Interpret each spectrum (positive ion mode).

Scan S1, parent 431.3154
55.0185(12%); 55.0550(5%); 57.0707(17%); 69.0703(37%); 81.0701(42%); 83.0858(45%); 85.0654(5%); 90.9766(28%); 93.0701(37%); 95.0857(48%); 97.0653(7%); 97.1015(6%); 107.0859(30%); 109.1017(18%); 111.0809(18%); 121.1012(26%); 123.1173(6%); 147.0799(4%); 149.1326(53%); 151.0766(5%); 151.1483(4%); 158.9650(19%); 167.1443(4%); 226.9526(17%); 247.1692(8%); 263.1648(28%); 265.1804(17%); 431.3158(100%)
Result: Ion formula C27H43O4+; adduct and structure open. Confidence 0.95. tR 6.2 min.
Fragment ions: 55.0185: C3H3O+ | 55.0550: C4H7+ | 57.0707: C4H9+ | 69.0703: C5H9+ | 81.0701: C6H9+ | 83.0858: C6H11+ | 85.0654: C5H9O+ | 93.0701: C7H9+ | 95.0857: C7H11+ | 97.0653: C6H9O+ | 97.1015: C7H13+ | 107.0859: C8H11+ | 109.1017: C8H13+ | 111.0809: C7H11O+ | 121.1012: C9H13+ | 123.1173: C9H15+ | 147.0799: C10H11O+ | 149.1326: C11H17+ | 151.1483: C11H19+ | 247.1692: C16H23O2+ | 263.1648: C16H23O3+ | 265.1804: C16H25O3+ | 431.3158: C27H43O4+ precursor

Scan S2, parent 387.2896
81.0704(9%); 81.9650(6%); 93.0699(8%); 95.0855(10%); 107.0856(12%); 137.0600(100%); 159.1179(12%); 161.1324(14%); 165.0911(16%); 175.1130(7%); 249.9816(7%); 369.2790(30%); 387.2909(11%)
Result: Ion formula C25H39O3+; adduct and structure open. Confidence 0.99. tR 6.3 min.
Fragment ions: 81.0704: C6H9+ | 93.0699: C7H9+ | 95.0855: C7H11+ | 107.0856: C8H11+ | 137.0600: C8H9O2+ | 159.1179: C12H15+ | 161.1324: C12H17+ | 165.0911: C10H13O2+ | 369.2790: C25H37O2+ | 387.2909: C25H39O3+ precursor

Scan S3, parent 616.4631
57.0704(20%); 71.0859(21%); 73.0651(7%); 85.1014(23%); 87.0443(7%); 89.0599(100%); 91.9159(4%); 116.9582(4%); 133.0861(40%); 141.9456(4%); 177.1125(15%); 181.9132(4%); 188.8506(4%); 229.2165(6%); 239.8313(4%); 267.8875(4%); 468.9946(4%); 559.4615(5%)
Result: Ion C30H66NO11+, likely [M+NH4]+ of C30H62O11; structure open. Class: Organooxygen compounds. Confidence 0.96. tR 6.3 min.
Fragment ions: 57.0704: C4H9+ | 71.0859: C5H11+ | 73.0651: C4H9O+ | 85.1014: C6H13+ | 87.0443: C4H7O2+ | 89.0599: C4H9O2+ | 133.0861: C6H13O3+ | 177.1125: C8H17O4+ | 229.2165: C14H29O2+
Chance of each structure for C30H62O11 [M+NH4]+: CCCCCCCCCCOCCOCCOCCOCCOCCOCCOCCOCCOCCOCCO, p=0.46 | other, p=0.54

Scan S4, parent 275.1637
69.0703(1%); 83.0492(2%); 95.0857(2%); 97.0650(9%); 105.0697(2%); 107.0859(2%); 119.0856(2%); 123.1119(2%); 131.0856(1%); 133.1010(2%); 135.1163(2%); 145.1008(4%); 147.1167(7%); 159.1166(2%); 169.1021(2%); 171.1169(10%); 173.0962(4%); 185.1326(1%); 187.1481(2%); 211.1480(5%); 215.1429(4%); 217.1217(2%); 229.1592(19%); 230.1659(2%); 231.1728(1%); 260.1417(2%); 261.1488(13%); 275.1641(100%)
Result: Ion formula C17H23O3+; adduct and structure open. Confidence 1.00. tR 6.3 min.
Fragment ions: 69.0703: C5H9+ | 83.0492: C5H7O+ | 95.0857: C7H11+ | 97.0650: C6H9O+ | 105.0697: C8H9+ | 107.0859: C8H11+ | 119.0856: C9H11+ | 131.0856: C10H11+ | 133.1010: C10H13+ | 135.1163: C10H15+ | 145.1008: C11H13+ | 147.1167: C11H15+ | 159.1166: C12H15+ | 169.1021: C13H13+ | 171.1169: C13H15+ | 173.0962: C12H13O+ | 185.1326: C14H17+ | 187.1481: C14H19+ | 211.1480: C16H19+ | 215.1429: C15H19O+ | 217.1217: C14H17O2+ | 229.1592: C16H21O+ | 230.1659: C16H22O+• | 261.1488: C16H21O3+ | 275.1641: C17H23O3+ precursor

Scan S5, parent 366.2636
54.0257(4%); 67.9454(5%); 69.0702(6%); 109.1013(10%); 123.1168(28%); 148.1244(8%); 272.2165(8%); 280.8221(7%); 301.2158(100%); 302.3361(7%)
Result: Ion formula C21H36NO4+; adduct and structure open. Confidence 1.00. tR 6.3 min.
Fragment ions: 69.0702: C5H9+ | 109.1013: C8H13+ | 123.1168: C9H15+ | 301.2158: C20H29O2+

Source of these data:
Species: Rattus norvegicus
Acquired on: Q Exactive
Preparation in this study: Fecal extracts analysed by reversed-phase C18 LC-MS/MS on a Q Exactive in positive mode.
Run details: treatment: prebiotic diet; setting: chronic disruption of rhythms; material: feces
Title: ONR Primary - Rat - fecal
Repository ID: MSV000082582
